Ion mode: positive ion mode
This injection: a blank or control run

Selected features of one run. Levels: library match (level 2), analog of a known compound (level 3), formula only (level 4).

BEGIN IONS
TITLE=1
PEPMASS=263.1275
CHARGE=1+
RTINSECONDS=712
83.049 15 C5H7O+ (C10H12O3 lost)
85.028 8 C4H5O2+ (C11H14O2 lost)
95.049 100 C6H7O+ (C9H12O3 lost)
99.044 3
107.086 2
111.044 6 C6H7O2+ (C9H12O2 lost)
113.060 2
119.085 4 C9H11+ (C6H8O4 lost)
129.055 6 C6H9O3+ (C9H10O lost)
133.065 10 C9H9O+ (C6H10O3 lost)
135.080 5 C9H11O+ (C6H8O3 lost)
263.127 22 C15H19O4+ (precursor)
END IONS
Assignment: Ion formula C15H19O4+; adduct and structure open. Estimated probability 1.00.

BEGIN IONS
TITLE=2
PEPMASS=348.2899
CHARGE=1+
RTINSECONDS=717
81.070 19 C6H9+
93.070 12 C7H9+
95.049 21 C6H7O+
95.086 14 C7H11+
107.086 10 C8H11+
109.101 9 C8H13+
119.086 10 C9H11+
121.101 13 C9H13+
147.117 11 C11H15+
179.143 39 C12H19O+ (C10H19NO lost)
205.159 19 C14H21O+ (C8H17NO lost)
212.165 19 C12H22NO2+ (C10H16 lost)
331.263 100 C22H35O2+ (NH3 lost)
348.290 28 C22H38NO2+ (precursor)
END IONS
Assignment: Ion formula C22H38NO2+; adduct and structure open. Estimated probability 0.99.

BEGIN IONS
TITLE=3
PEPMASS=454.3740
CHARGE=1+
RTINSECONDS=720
75.947 3
89.060 100 C4H9O2+
133.086 65 C6H13O3+
177.112 19 C8H17O4+
283.175 58 C12H27O7+ (C11H25N lost)
352.123 3
END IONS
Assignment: Likely formula C23H48O7 ([M+NH4]+, ion C23H52NO7+). Estimated probability 0.98.
Candidates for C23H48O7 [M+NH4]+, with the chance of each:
  CCCCCCCCCCCOCCOCCOCCOCCOCCOCCO 13%
  CCCCCCCCCC(C)OCCOCCOCCOCCOCCOCCO (in silico) 11%
  CCCCCCC(CCCC)OCCOCCOCCOCCOCCOCCO 3%
  CCCCCCCCC(CC)OCCOCCOCCOCCOCCOCCO (in silico) 3%
  something else 70%

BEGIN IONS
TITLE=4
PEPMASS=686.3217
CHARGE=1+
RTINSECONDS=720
83.049 11 C5H7O+
119.086 30 C9H11+
131.085 14 C10H11+
159.117 35 C12H15+
174.140 10 C8H17FN3+
337.023 28
393.086 20
433.117 10
453.087 10 C26H14FN2O5+
509.149 46 C30H22FN2O5+ (C5H19N7 lost)
565.212 100
613.232 29 C31H30FN8O5+ (C4H11N lost)
621.274 56 C34H34FN8O3+ (CH7NO2 lost)
669.295 53 C35H38FN8O5+ (NH3 lost)
END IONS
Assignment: Level 4: C35H41FN9O5+.

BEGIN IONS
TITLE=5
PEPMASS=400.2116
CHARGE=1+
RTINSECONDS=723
81.070 6 C6H9+
83.049 32 C5H7O+
83.086 6 C6H11+
93.070 3
95.086 9 C7H11+
107.086 4 C8H11+
109.101 4
121.101 3
133.065 100 C9H9O+
155.081 3
175.148 4
228.196 4
233.117 43 C14H17O3+ (C9H13NO2 lost)
372.027 13
END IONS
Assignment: Likely formula C23H26O5 ([M+NH4]+, ion C23H30NO5+). Class: Benzene and substituted derivatives. Estimated probability 0.91.

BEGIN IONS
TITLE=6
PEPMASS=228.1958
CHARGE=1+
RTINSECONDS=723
81.070 47 C6H9+ (C7H17NO2 lost)
83.086 38 C6H11+ (C7H15NO2 lost)
95.086 100 C7H11+ (C6H15NO2 lost)
97.101 29 C7H13+ (C6H13NO2 lost)
109.101 77 C8H13+ (C5H13NO2 lost)
111.080 16 C7H11O+ (C6H15NO lost)
119.086 21 C9H11+ (C4H15NO2 lost)
119.975 39
133.101 28 C10H13+ (C3H13NO2 lost)
147.117 16 C11H15+ (C2H11NO2 lost)
163.965 51
175.148 84 C13H19+ (2 H2O + NH3 lost)
193.159 36 C13H21O+ (H2O + NH3 lost)
228.197 18 C13H26NO2+ (precursor)
END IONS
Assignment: Ion formula C13H26NO2+; adduct and structure open. Estimated probability 0.99.

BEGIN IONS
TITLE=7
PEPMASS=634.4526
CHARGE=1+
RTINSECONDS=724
85.101 20 C6H13+
87.044 18 C4H7O2+
89.060 100 C4H9O2+
121.065 21 C8H9O+
131.070 7 C6H11O3+
133.086 70 C6H13O3+
147.080 10 C10H11O+
149.096 6 C10H13O+
165.091 13 C10H13O2+
177.112 20 C8H17O4+
247.206 27 C17H27O+
291.231 37 C19H31O2+
335.258 7 C21H35O3+
617.426 12 C33H61O10+ (NH3 lost)
END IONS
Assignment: C33H60O10, seen as [M+NH4]+. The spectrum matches Nonoxynol-9, CCCCCCCCCc1ccc(OCCOCCOCCOCCOCCOCCOCCOCCOCCO)cc1 (MSI level 2).

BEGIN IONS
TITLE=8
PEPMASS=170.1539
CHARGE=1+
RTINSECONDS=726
111.117 19 C8H15+ (C2H5NO lost)
128.143 100 C8H18N+ (C2H2O lost)
170.154 80 C10H20NO+ (precursor)
END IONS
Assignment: Ion formula C10H20NO+; adduct and structure open. Estimated probability 0.97.

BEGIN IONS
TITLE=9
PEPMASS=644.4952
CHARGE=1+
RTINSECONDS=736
87.044 8 C4H7O2+
89.060 100 C4H9O2+
131.070 3 C6H11O3+
133.086 68 C6H13O3+
177.112 25 C8H17O4+
221.139 4 C10H21O5+
283.175 2 C12H27O7+
415.255 2 C18H39O10+
447.345 2
459.280 17 C20H43O11+ (C12H27N lost)
644.497 2 C32H70NO11+ (precursor)
END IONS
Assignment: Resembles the [M+NH4]+ spectrum of Polidocanol (CCCCCCCCCCCCOCCOCCOCCOCCOCCOCCOCCOCCOCCO, m/z 600.4681); the precursor differs by +C2H4O. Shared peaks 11, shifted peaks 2. That gives C32H66O11 ([M+NH4]+). Treat the relationship as a lead only.

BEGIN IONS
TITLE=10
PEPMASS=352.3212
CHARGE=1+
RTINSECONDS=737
81.070 80 C6H9+
83.086 27 C6H11+
93.070 14 C7H9+
95.085 84 C7H11+
97.101 20 C7H13+
107.086 17 C8H11+
109.101 53 C8H13+
121.101 22 C9H13+
123.117 27 C9H15+
135.117 16 C10H15+
137.132 14 C10H17+
317.283 33 C22H37O+ (H2O + NH3 lost)
335.294 100 C22H39O2+ (NH3 lost)
352.321 21 C22H42NO2+ (precursor)
END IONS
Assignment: Ion formula C22H42NO2+; adduct and structure open. Estimated probability 1.00.

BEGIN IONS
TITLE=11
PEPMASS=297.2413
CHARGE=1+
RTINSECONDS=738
81.070 18 C6H9+
83.086 7 C6H11+
93.070 9 C7H9+
95.085 25 C7H11+
107.086 9 C8H11+ (C10H22O3 lost)
109.101 12 C8H13+ (C10H20O3 lost)
121.101 12 C9H13+ (C9H20O3 lost)
135.117 10 C10H15+ (C8H18O3 lost)
153.127 14 C10H17O+ (C8H16O2 lost)
169.159 13 C11H21O+ (C7H12O2 lost)
183.138 100 C11H19O2+ (C7H14O lost)
251.237 20 C17H31O+ (CH2O2 lost)
261.221 6 C18H29O+ (2 H2O lost)
279.231 18 C18H31O2+ (H2O lost)
END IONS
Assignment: Ion formula C18H33O3+; adduct and structure open. Estimated probability 0.99.

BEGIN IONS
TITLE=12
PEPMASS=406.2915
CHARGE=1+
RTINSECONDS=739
81.019 100 CH5O4+
94.026 65 C3H5NNaO+
108.042 19 C4H7NNaO+
136.073 20 C6H11NNaO+
150.089 34 C7H13NNaO+
164.105 45 C8H15NNaO+
178.120 16 C9H17NNaO+
192.136 15 C10H19NNaO+
206.151 13 C11H21NNaO+
207.159 38 C10H23O4+ (C12H18NNa lost)
220.167 18 C12H23NNaO+ (C10H18O3 lost)
248.162 26 C13H23NNaO2+ (C9H18O2 lost)
278.172 31 C14H25NNaO3+ (C8H16O lost)
406.291 70 C22H41NNaO4+ (precursor)
END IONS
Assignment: Likely formula C22H41NO4 ([M+Na]+, ion C22H41NNaO4+). Estimated probability 0.91.

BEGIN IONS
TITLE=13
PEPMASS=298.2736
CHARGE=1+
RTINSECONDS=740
81.070 81 C6H9+
83.086 65 C6H11+
95.086 100 C7H11+
97.101 61 C7H13+
109.101 68 C8H13+ (C10H23NO2 lost)
111.117 22 C8H15+ (C10H21NO2 lost)
121.101 30 C9H13+ (C9H23NO2 lost)
123.117 34 C9H15+ (C9H21NO2 lost)
133.101 35 C10H13+ (C8H23NO2 lost)
147.117 28 C11H15+ (C7H21NO2 lost)
161.133 23 C12H17+ (C6H19NO2 lost)
245.226 67 C18H29+ (2 H2O + NH3 lost)
263.237 62 C18H31O+ (H2O + NH3 lost)
280.263 31 C18H34NO+ (H2O lost)
END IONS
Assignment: Ion formula C18H36NO2+; adduct and structure open. Class: Fatty Acyls. Estimated probability 1.00.

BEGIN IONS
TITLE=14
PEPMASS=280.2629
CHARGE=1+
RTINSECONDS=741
81.070 96 C6H9+ (C12H25NO lost)
83.086 51 C6H11+ (C12H23NO lost)
95.086 100 C7H11+ (C11H23NO lost)
97.101 41 C7H13+ (C11H21NO lost)
109.101 74 C8H13+ (C10H21NO lost)
119.086 25 C9H11+ (C9H23NO lost)
121.101 30 C9H13+ (C9H21NO lost)
123.117 37 C9H15+ (C9H19NO lost)
133.101 34 C10H13+ (C8H21NO lost)
147.117 30 C11H15+ (C7H19NO lost)
161.133 25
245.226 70 C18H29+ (H2O + NH3 lost)
263.237 72 C18H31O+ (NH3 lost)
280.263 59 C18H34NO+ (precursor)
END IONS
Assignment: Ion formula C18H34NO+; adduct and structure open. Class: Fatty Acyls. Estimated probability 0.99.

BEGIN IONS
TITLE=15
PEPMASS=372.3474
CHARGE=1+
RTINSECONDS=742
81.070 61 C6H9+
83.086 86 C6H11+
95.085 67 C7H11+
97.101 100 C7H13+
109.101 39 C8H13+
111.117 54 C8H15+
121.101 21 C9H13+
123.117 23 C9H15+
125.132 20 C9H17+
135.117 20 C10H15+
301.288 24 C22H37+ (H9NO3 lost)
319.299 49 C22H39O+ (2 H2O + NH3 lost)
354.337 33 C22H44NO2+ (H2O lost)
355.321 28 C22H43O3+ (NH3 lost)
END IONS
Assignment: Ion formula C22H46NO3+; adduct and structure open. Estimated probability 1.00.

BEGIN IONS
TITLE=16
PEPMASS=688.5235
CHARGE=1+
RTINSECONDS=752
85.101 16 C6H13+
87.044 11 C4H7O2+
89.060 100 C4H9O2+
97.101 2
111.117 3
117.091 10 C6H13O2+
131.070 3
133.086 55 C6H13O3+
177.112 22 C8H17O4+
221.138 4
257.248 7 C16H33O2+
447.345 3
671.495 3
688.522 2 C34H74NO12+ (precursor)
END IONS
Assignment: Likely formula C34H70O12 ([M+NH4]+, ion C34H74NO12+). Class: Organooxygen compounds. Estimated probability 0.98.
Candidates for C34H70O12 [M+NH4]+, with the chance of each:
  CCCCCCCCCCCCOCCOCCOCCOCCOCCOCCOCCOCCOCCOCCOCCO 46%
  CCCCCCCCCCOCC(C)OCC(C)OCCOCCOCCOCCOCCOCCOCCOCCOCCO (in silico) 6%
  something else 48%

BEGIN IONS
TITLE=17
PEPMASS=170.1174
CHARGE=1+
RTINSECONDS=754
79.054 46 C6H7+ (C3H9NO2 lost)
81.070 11 C6H9+ (C3H7NO2 lost)
91.054 12 C7H7+ (C2H9NO2 lost)
93.070 79 C7H9+ (C2H7NO2 lost)
107.085 76 C8H11+ (CH5NO2 lost)
109.065 16 C7H9O+ (C2H7NO lost)
111.080 22 C7H11O+ (C2H5NO lost)
117.070 15 C9H9+ (2 H2O + NH3 lost)
125.096 43 C8H13O+ (CH3NO lost)
128.143 21
135.080 100 C9H11O+ (H2O + NH3 lost)
152.107 14 C9H14NO+ (H2O lost)
153.091 32 C9H13O2+ (NH3 lost)
170.117 15 C9H16NO2+ (precursor)
END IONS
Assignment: Ion formula C9H16NO2+; adduct and structure open. Estimated probability 1.00.

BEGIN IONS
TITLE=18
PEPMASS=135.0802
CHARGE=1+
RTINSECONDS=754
77.039 2
79.054 19 C6H7+ (C3H4O lost)
91.000 3
91.054 7 C7H7+ (C2H4O lost)
93.070 7 C7H9+ (C2H2O lost)
95.049 51 C6H7O+ (C3H4 lost)
105.045 3
107.049 70 C7H7O+ (C2H4 lost)
107.085 12 C8H11+ (CO lost)
117.070 6 C9H9+ (H2O lost)
135.080 100 C9H11O+ (precursor)
END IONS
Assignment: Ion formula C9H11O+; adduct and structure open. Class: Phenol ethers. Estimated probability 1.00. Possibly an in-source product of 17.

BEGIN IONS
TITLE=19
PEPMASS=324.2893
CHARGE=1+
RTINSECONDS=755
81.070 41 C6H9+
83.086 17 C6H11+
93.070 15 C7H9+
95.085 48 C7H11+
107.085 14 C8H11+
109.101 27 C8H13+
121.101 21 C9H13+
123.117 14 C9H15+
135.117 20 C10H15+ (C10H23NO2 lost)
153.127 17 C10H17O+ (C10H21NO lost)
279.268 12 C19H35O+ (CH3NO lost)
289.252 19 C20H33O+ (H2O + NH3 lost)
307.262 100 C20H35O2+ (NH3 lost)
324.290 25 C20H38NO2+ (precursor)
END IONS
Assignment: Ion formula C20H38NO2+; adduct and structure open. Estimated probability 1.00.

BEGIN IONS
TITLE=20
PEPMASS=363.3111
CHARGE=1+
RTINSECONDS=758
89.060 100
90.977 22
107.070 8 C4H11O3+
133.086 59
151.096 12 C6H15O4+
158.964 12
177.112 12
195.123 63 C8H19O5+ (C12H24 lost)
226.950 3
293.363 2
END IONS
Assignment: Likely formula C20H42O5 ([M+H]+, ion C20H43O5+). Class: Organooxygen compounds. Estimated probability 0.99.
Candidates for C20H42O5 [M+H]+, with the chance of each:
  3,6,9,12-Tetraoxatetracosan-1-ol, CCCCCCCCCCCCOCCOCCOCCOCCO 30%
  2-[2-[2-[2-(3-methylundecoxy)ethoxy]ethoxy]ethoxy]ethanol, CCCCCCCCC(C)CCOCCOCCOCCOCCO 3%
  2-[2-[2-(2-dodecan-2-yloxyethoxy)ethoxy]ethoxy]ethanol, CCCCCCCCCCC(C)OCCOCCOCCOCCO 3%
  something else 64%

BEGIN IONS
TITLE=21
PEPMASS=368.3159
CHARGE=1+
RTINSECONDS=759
81.070 50 C6H9+
83.086 25 C6H11+
93.070 33 C7H9+
95.085 55 C7H11+
97.101 20 C7H13+
107.085 31 C8H11+
109.101 38 C8H13+
121.101 37 C9H13+
127.112 22 C8H15O+
135.117 23 C10H15+
163.148 25 C12H19+
180.175 32 C12H22N+ (C10H20O3 lost)
226.180 75 C13H24NO2+ (C9H18O lost)
333.278 100 C22H37O2+ (H2O + NH3 lost)
END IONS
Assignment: Likely formula C22H41NO3 ([M+H]+, ion C22H42NO3+). Estimated probability 0.75.

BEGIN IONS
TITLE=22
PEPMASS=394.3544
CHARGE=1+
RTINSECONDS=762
85.101 30 C6H13+
89.060 100
99.117 3
107.070 6 C4H11O3+
133.086 49
151.097 8 C6H15O4+
177.112 14
195.123 94 C8H19O5+ (C13H29N lost)
227.201 4
359.296 5
376.322 3
377.327 30 C21H45O5+ (NH3 lost)
END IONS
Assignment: Likely formula C21H44O5 ([M+NH4]+, ion C21H48NO5+). Class: Organooxygen compounds. Estimated probability 0.96.
Candidates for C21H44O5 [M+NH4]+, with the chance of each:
  2-[2-[2-(2-tridecoxyethoxy)ethoxy]ethoxy]ethanol, CCCCCCCCCCCCCOCCOCCOCCOCCO 13%
  2-[2-[2-(2-tridecan-7-yloxyethoxy)ethoxy]ethoxy]ethanol, CCCCCCC(CCCCCC)OCCOCCOCCOCCO 6%
  CCCCCCCCCCCC(C)OCCOCCOCCOCCO (in silico) 4%
  something else 77%

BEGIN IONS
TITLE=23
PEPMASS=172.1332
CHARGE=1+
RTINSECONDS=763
81.070 5 C6H9+ (C3H9NO2 lost)
83.086 4 C6H11+ (C3H7NO2 lost)
91.054 3
93.070 3
95.085 7 C7H11+ (C2H7NO2 lost)
109.101 100 C8H13+ (CH5NO2 lost)
111.080 4
119.086 8 C9H11+ (2 H2O + NH3 lost)
137.096 7 C9H13O+ (H2O + NH3 lost)
155.107 14 C9H15O2+ (NH3 lost)
172.133 3 C9H18NO2+ (precursor)
END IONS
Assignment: Likely formula C9H14O2 ([M+NH4]+, ion C9H18NO2+). Estimated probability 0.83.

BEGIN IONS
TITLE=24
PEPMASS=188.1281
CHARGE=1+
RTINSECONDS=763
79.054 8 C6H7+ (C3H11NO3 lost)
81.070 7 C6H9+ (C3H9NO3 lost)
83.049 3
83.086 32 C6H11+ (C3H7NO3 lost)
86.060 4 C4H8NO+ (C5H10O2 lost)
97.101 100 C7H13+ (C2H5NO3 lost)
100.112 4 C6H14N+ (C3H4O3 lost)
107.085 18 C8H11+ (CH7NO3 lost)
125.096 98 C8H13O+ (CH5NO2 lost)
142.123 21 C8H16NO+ (CH2O2 lost)
143.107 5 C8H15O2+ (CH3NO lost)
170.117 3
171.102 5 C9H15O3+ (NH3 lost)
188.130 6 C9H18NO3+ (precursor)
END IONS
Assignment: Likely formula C9H17NO3 ([M+H]+, ion C9H18NO3+). Estimated probability 0.92.

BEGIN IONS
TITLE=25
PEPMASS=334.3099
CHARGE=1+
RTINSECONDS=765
81.070 91 C6H9+
89.060 21
93.070 17 C7H9+
95.086 100 C7H11+
107.086 24 C8H11+
109.101 58 C8H13+
121.101 29 C9H13+
123.117 30 C9H15+
135.117 25 C10H15+ (C12H25NO lost)
137.132 17 C10H17+ (C12H23NO lost)
149.132 18 C11H17+ (C11H23NO lost)
299.273 18 C22H35+ (H2O + NH3 lost)
317.284 94 C22H37O+ (NH3 lost)
334.310 34 C22H40NO+ (precursor)
END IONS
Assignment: Best ion formula, uncertain: C22H40NO+. Estimated probability 0.80.

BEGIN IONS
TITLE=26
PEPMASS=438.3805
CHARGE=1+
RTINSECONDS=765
85.101 16 C6H13+
87.044 2
89.060 100
133.086 77
151.096 7 C6H15O4+
177.112 17
195.123 6 C8H19O5+
227.199 3
239.149 73 C10H23O6+ (C13H29N lost)
375.306 11
421.355 16 C23H49O6+ (NH3 lost)
END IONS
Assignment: Likely formula C23H48O6 ([M+NH4]+, ion C23H52NO6+). Class: Organooxygen compounds. Estimated probability 0.97.
Candidates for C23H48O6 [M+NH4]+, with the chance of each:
  2-[2-[2-[2-(2-tridecoxyethoxy)ethoxy]ethoxy]ethoxy]ethanol, CCCCCCCCCCCCCOCCOCCOCCOCCOCCO 30%
  something else 70%

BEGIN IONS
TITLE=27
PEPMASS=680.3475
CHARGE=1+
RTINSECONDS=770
83.049 9 C5H7O+
147.117 11 C11H15+
239.047 9
337.023 44
338.026 6
393.086 24
469.117 16 C23H14FN8O3+
525.180 55 C27H22FN8O3+ (C10H21N lost)
527.185 9
581.243 100 C31H30FN8O3+ (C6H13N lost)
582.246 9
583.249 24
637.306 71 C35H38FN8O3+ (C2H5N lost)
639.311 18
END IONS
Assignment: Ion C37H43FN9O3+; neutral C37H42FN9O3, RDBE 21; structure open.

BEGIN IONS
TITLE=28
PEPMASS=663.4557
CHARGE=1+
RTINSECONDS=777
327.077 26
383.141 44 C22H24O4P+
439.203 63 C26H32O4P+
495.266 100 C30H40O4P+ (C12H24 lost)
551.328 53 C34H48O4P+ (C8H16 lost)
607.392 34 C38H56O4P+ (C4H8 lost)
663.462 25
END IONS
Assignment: Neutral formula C42H63O4P ([M+H]+); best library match Tris(2,4-di-tert-butylphenyl)phosphate, SMILES CC(C)(C)c1cc(C(C)(C)C)ccc1OP(=O)(Oc1ccc(C(C)(C)C)cc1C(C)(C)C)Oc1ccc(C(C)(C)C)cc1C(C)(C)C. Class: Organic acids and derivatives / Organic phosphoric acids and derivatives.

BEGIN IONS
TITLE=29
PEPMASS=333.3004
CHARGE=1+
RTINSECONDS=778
85.101 23 C6H13+
89.060 100
93.070 2
105.033 2
107.070 4
107.086 3
125.107 4
133.086 17
135.117 2
149.060 38
150.063 27
151.096 49 C6H15O4+ (C13H26 lost)
173.071 2
END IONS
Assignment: Likely formula C19H40O4 ([M+H]+, ion C19H41O4+). Estimated probability 0.95.
Candidates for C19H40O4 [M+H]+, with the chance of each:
  2-[2-(2-tridecoxyethoxy)ethoxy]ethanol, CCCCCCCCCCCCCOCCOCCOCCO 51%
  something else 49%

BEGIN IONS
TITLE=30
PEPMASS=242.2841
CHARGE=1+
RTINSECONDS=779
81.070 2
85.101 13 C6H13+ (C10H23N lost)
95.085 2
97.101 1 C7H13+ (C9H23N lost)
99.117 1 C7H15+ (C9H21N lost)
102.091 1
109.101 2
189.163 1
207.175 1
242.284 100 C16H36N+ (precursor)
END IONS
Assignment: Ion formula C16H36N+; adduct and structure open. Estimated probability 1.00.

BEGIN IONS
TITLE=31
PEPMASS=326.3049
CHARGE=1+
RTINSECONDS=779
81.070 85 C6H9+
83.086 68 C6H11+
85.101 27 C6H13+
95.085 100 C7H11+
97.101 95 C7H13+
109.101 53 C8H13+
111.117 49 C8H15+
121.101 38 C9H13+
123.117 26 C9H15+
155.143 30 C10H19O+ (C10H21NO lost)
273.257 38 C20H33+ (2 H2O + NH3 lost)
291.268 44 C20H35O+ (H2O + NH3 lost)
309.277 24 C20H37O2+ (NH3 lost)
326.306 43 C20H40NO2+ (precursor)
END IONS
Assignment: Ion formula C20H40NO2+; adduct and structure open. Estimated probability 0.99.

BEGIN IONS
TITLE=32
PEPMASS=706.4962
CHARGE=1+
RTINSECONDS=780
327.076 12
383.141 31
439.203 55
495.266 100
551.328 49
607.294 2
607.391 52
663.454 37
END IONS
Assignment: Unknown.

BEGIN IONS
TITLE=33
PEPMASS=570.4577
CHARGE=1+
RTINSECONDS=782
87.044 5 C4H7O2+
89.060 100 C4H9O2+
107.070 2
133.086 77 C6H13O3+
177.112 26 C8H17O4+
221.138 4
239.149 2
283.175 5 C12H27O7+
327.202 4
371.228 38 C16H35O9+ (C13H29N lost)
END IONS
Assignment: Likely formula C29H60O9 ([M+NH4]+, ion C29H64NO9+). Class: Organooxygen compounds. Estimated probability 0.96.
Candidates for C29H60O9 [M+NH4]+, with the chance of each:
  CCCCCCCCCCCC(C)OCCOCCOCCOCCOCCOCCOCCOCCO 26%
  CCCCCCCCCCCCCOCCOCCOCCOCCOCCOCCOCCOCCO 14%
  CCCCCCCCCCC(CC)OCCOCCOCCOCCOCCOCCOCCOCCO (in silico) 4%
  CCCCCCC(CCCCCC)OCCOCCOCCOCCOCCOCCOCCOCCO (in silico) 3%
  something else 53%
